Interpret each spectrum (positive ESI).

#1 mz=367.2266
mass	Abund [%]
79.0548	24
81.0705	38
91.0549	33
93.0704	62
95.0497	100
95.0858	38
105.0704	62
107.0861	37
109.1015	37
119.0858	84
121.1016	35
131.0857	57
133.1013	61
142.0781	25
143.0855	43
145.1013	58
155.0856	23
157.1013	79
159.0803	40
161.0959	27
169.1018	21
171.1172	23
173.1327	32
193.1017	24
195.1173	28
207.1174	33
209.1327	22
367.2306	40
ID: The ion is C24H31O3+. (p = 1.00). RT 655 s.
Peak assignments: m/z 79.0548 C6H7+; m/z 81.0705 C6H9+; m/z 91.0549 C7H7+; m/z 93.0704 C7H9+; m/z 95.0497 C6H7O+; m/z 95.0858 C7H11+; m/z 105.0704 C8H9+; m/z 107.0861 C8H11+; m/z 109.1015 C8H13+; m/z 119.0858 C9H11+; m/z 131.0857 C10H11+; m/z 142.0781 C11H10+•; m/z 143.0855 C11H11+; m/z 155.0856 C12H11+; m/z 157.1013 C12H13+; m/z 159.0803 C11H11O+; m/z 161.0959 C11H13O+; m/z 169.1018 C13H13+; m/z 171.1172 C13H15+; m/z 173.1327 C13H17+; m/z 193.1017 C15H13+; m/z 195.1173 C15H15+; m/z 207.1174 C16H15+; m/z 209.1327 C16H17+; m/z 367.2306 C24H31O3+ precursor

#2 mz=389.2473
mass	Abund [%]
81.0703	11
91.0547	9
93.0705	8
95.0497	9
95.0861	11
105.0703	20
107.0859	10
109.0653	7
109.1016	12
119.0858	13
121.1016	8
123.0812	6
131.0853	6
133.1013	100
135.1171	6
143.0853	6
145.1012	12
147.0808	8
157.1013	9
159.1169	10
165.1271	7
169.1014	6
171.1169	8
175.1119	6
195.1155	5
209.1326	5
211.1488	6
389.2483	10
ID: Level 4: C27H33O2+. RT 656 s.
Peak assignments: m/z 81.0703 C6H9+; m/z 91.0547 C7H7+; m/z 93.0705 C7H9+; m/z 95.0497 C6H7O+; m/z 95.0861 C7H11+; m/z 105.0703 C8H9+; m/z 107.0859 C8H11+; m/z 109.0653 C7H9O+; m/z 109.1016 C8H13+; m/z 119.0858 C9H11+; m/z 123.0812 C8H11O+; m/z 131.0853 C10H11+; m/z 135.1171 C10H15+; m/z 143.0853 C11H11+; m/z 147.0808 C10H11O+; m/z 157.1013 C12H13+; m/z 159.1169 C12H15+; m/z 165.1271 C11H17O+; m/z 169.1014 C13H13+; m/z 171.1169 C13H15+; m/z 175.1119 C12H15O+; m/z 209.1326 C16H17+; m/z 211.1488 C16H19+; m/z 389.2483 C27H33O2+ precursor

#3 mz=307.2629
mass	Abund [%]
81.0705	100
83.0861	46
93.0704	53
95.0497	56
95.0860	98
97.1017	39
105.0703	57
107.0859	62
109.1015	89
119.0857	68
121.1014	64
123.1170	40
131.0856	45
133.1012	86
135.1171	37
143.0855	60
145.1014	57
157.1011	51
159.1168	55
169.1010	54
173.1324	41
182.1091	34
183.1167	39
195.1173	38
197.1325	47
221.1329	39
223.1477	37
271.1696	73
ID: The ion is C20H35O2+. (p = 1.00). RT 657 s.
Peak assignments: m/z 81.0705 C6H9+; m/z 83.0861 C6H11+; m/z 93.0704 C7H9+; m/z 95.0497 C6H7O+; m/z 95.0860 C7H11+; m/z 97.1017 C7H13+; m/z 105.0703 C8H9+; m/z 107.0859 C8H11+; m/z 109.1015 C8H13+; m/z 119.0857 C9H11+; m/z 123.1170 C9H15+; m/z 131.0856 C10H11+; m/z 135.1171 C10H15+; m/z 143.0855 C11H11+; m/z 157.1011 C12H13+; m/z 159.1168 C12H15+

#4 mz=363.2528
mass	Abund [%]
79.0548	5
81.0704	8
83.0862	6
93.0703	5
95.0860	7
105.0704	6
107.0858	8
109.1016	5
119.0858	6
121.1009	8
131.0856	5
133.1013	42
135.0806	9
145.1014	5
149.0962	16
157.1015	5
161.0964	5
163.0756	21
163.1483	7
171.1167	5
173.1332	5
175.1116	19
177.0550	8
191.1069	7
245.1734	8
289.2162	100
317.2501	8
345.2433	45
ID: The ion is C22H35O4+. (p = 0.99). RT 658 s.
Peak assignments: m/z 79.0548 C6H7+; m/z 81.0704 C6H9+; m/z 83.0862 C6H11+; m/z 93.0703 C7H9+; m/z 95.0860 C7H11+; m/z 105.0704 C8H9+; m/z 107.0858 C8H11+; m/z 109.1016 C8H13+; m/z 119.0858 C9H11+; m/z 131.0856 C10H11+; m/z 135.0806 C9H11O+; m/z 149.0962 C10H13O+; m/z 157.1015 C12H13+; m/z 161.0964 C11H13O+; m/z 163.0756 C10H11O2+; m/z 163.1483 C12H19+; m/z 171.1167 C13H15+; m/z 173.1332 C13H17+; m/z 175.1116 C12H15O+; m/z 177.0550 C10H9O3+; m/z 191.1069 C12H15O2+; m/z 289.2162 C19H29O2+ (loss of C3H6O2); m/z 345.2433 C22H33O3+ (loss of H2O)

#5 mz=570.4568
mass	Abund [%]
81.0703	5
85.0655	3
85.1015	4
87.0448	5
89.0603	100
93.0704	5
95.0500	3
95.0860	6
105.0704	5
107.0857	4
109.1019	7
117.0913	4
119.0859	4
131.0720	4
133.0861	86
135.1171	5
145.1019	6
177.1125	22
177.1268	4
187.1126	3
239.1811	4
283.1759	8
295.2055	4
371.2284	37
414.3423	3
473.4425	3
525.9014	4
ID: Ion C29H64NO9+, likely [M+NH4]+ of C29H60O9; structure open. (p = 0.93). RT 660 s.
Peak assignments: m/z 81.0703 C6H9+; m/z 87.0448 C4H7O2+; m/z 89.0603 C4H9O2+; m/z 93.0704 C7H9+; m/z 95.0860 C7H11+; m/z 105.0704 C8H9+; m/z 109.1019 C8H13+; m/z 119.0859 C9H11+; m/z 135.1171 C10H15+; m/z 177.1125 C8H17O4+; m/z 283.1759 C12H27O7+; m/z 371.2284 C16H35O9+
Possible structures for C29H60O9 [M+NH4]+ (probability): CCCCCCCCCCCC(C)OCCOCCOCCOCCOCCOCCOCCOCCO, p=26%; CCCCCCCCCCCCCOCCOCCOCCOCCOCCOCCOCCOCCO, p=14%; CCCCCCCCCCC(CC)OCCOCCOCCOCCOCCOCCOCCOCCO (in silico), p=4%; CCCCCCC(CCCCCC)OCCOCCOCCOCCOCCOCCOCCOCCO (in silico), p=3%; none of these, p=53%

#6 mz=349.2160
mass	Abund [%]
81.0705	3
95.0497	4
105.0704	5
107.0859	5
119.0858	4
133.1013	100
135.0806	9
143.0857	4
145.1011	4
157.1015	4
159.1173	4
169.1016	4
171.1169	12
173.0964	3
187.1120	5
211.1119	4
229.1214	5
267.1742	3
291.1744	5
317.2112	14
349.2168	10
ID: The ion is C24H29O2+. This ion alone may not settle the call. (p = 0.90). RT 663 s.
Peak assignments: m/z 95.0497 C6H7O+; m/z 105.0704 C8H9+; m/z 107.0859 C8H11+; m/z 135.0806 C9H11O+; m/z 143.0857 C11H11+; m/z 159.1173 C12H15+; m/z 169.1016 C13H13+; m/z 171.1169 C13H15+; m/z 187.1120 C13H15O+; m/z 291.1744 C21H23O+ (loss of C3H6O); m/z 349.2168 C24H29O2+ precursor

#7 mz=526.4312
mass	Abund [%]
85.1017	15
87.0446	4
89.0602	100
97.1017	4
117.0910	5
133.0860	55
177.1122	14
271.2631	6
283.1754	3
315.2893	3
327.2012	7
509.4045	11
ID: Ion C27H60NO8+, likely [M+NH4]+ of C27H56O8; structure open. Likely class: Organooxygen compounds. (p = 0.96). RT 664 s.
Peak assignments: m/z 85.1017 C6H13+; m/z 97.1017 C7H13+; m/z 117.0910 C6H13O2+; m/z 271.2631 C17H35O2+
Possible structures for C27H56O8 [M+NH4]+ (probability): CCCCCCCCCCCCCOCCOCCOCCOCCOCCOCCOCCO, p=19%; CCCCCCCCCCCC(C)OCCOCCOCCOCCOCCOCCOCCO (in silico), p=10%; none of these, p=71%

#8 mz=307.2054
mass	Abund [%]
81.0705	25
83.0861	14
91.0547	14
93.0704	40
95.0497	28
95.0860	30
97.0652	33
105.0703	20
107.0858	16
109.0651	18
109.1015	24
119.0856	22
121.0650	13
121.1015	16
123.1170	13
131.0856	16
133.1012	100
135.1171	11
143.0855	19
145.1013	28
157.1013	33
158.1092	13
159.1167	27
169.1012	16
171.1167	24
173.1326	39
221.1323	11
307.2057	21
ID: The ion is C22H27O+. (p = 0.99). RT 664 s.
Peak assignments: m/z 81.0705 C6H9+; m/z 83.0861 C6H11+; m/z 91.0547 C7H7+; m/z 93.0704 C7H9+; m/z 95.0497 C6H7O+; m/z 95.0860 C7H11+; m/z 97.0652 C6H9O+; m/z 105.0703 C8H9+; m/z 107.0858 C8H11+; m/z 109.0651 C7H9O+; m/z 109.1015 C8H13+; m/z 119.0856 C9H11+; m/z 121.0650 C8H9O+; m/z 123.1170 C9H15+; m/z 131.0856 C10H11+; m/z 135.1171 C10H15+; m/z 143.0855 C11H11+; m/z 157.1013 C12H13+; m/z 158.1092 C12H14+•; m/z 159.1167 C12H15+; m/z 169.1012 C13H13+; m/z 171.1167 C13H15+; m/z 173.1326 C13H17+; m/z 221.1323 C17H17+ (loss of C5H10O); m/z 307.2057 C22H27O+ precursor

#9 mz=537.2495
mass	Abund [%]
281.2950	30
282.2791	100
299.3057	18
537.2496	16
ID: No annotation. RT 665 s.

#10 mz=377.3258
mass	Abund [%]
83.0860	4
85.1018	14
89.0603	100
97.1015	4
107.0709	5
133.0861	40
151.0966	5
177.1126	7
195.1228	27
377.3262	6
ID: Ion C21H45O5+, likely [M+H]+ of C21H44O5; structure open. Likely class: Organooxygen compounds. (p = 0.97). RT 666 s.
Peak assignments: m/z 85.1018 C6H13+; m/z 107.0709 C4H11O3+; m/z 151.0966 C6H15O4+; m/z 195.1228 C8H19O5+; m/z 377.3262 C21H45O5+ precursor
Possible structures for C21H44O5 [M+H]+ (probability): 2-[2-[2-(2-tridecoxyethoxy)ethoxy]ethoxy]ethanol, CCCCCCCCCCCCCOCCOCCOCCOCCO, p=43%; 2-[2-[2-[2-(11-methyldodecoxy)ethoxy]ethoxy]ethoxy]ethanol, CC(C)CCCCCCCCCCOCCOCCOCCOCCO, p=5%; none of these, p=52%

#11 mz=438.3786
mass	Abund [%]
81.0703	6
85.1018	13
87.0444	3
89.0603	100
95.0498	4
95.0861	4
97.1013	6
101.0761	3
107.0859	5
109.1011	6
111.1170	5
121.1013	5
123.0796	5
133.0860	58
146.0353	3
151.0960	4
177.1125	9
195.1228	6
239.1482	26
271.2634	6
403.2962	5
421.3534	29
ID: Ion C23H52NO6+, likely [M+NH4]+ of C23H48O6; structure open. Likely class: Organooxygen compounds. (p = 0.96). RT 667 s.
Peak assignments: m/z 81.0703 C6H9+; m/z 85.1018 C6H13+; m/z 95.0861 C7H11+; m/z 97.1013 C7H13+; m/z 107.0859 C8H11+; m/z 109.1011 C8H13+; m/z 111.1170 C8H15+; m/z 195.1228 C8H19O5+; m/z 421.3534 C23H49O6+ (loss of NH3)
Possible structures for C23H48O6 [M+NH4]+ (probability): 2-[2-[2-[2-(2-tridecoxyethoxy)ethoxy]ethoxy]ethoxy]ethanol, CCCCCCCCCCCCCOCCOCCOCCOCCOCCO, p=30%; none of these, p=70%

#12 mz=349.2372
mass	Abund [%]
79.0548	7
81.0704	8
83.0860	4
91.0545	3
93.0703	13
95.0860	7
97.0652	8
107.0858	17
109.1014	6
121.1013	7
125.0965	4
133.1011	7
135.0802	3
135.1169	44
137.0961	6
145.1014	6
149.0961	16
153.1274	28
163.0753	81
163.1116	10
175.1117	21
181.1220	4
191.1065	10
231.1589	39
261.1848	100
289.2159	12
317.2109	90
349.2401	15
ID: Ion C21H33O4+, likely [M+H]+ of C21H32O4; structure open. (p = 0.90). RT 668 s.
Peak assignments: m/z 79.0548 C6H7+; m/z 81.0704 C6H9+; m/z 93.0703 C7H9+; m/z 95.0860 C7H11+; m/z 97.0652 C6H9O+; m/z 107.0858 C8H11+; m/z 109.1014 C8H13+; m/z 125.0965 C8H13O+; m/z 135.1169 C10H15+; m/z 137.0961 C9H13O+; m/z 149.0961 C10H13O+; m/z 153.1274 C10H17O+; m/z 163.0753 C10H11O2+; m/z 163.1116 C11H15O+; m/z 175.1117 C12H15O+; m/z 191.1065 C12H15O2+; m/z 231.1589 C12H23O4+; m/z 261.1848 C17H25O2+ (loss of C4H8O2); m/z 349.2401 C21H33O4+ precursor

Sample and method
Source given for the study: environmental samples
Mass spectrometer: Q Exactive
Preparation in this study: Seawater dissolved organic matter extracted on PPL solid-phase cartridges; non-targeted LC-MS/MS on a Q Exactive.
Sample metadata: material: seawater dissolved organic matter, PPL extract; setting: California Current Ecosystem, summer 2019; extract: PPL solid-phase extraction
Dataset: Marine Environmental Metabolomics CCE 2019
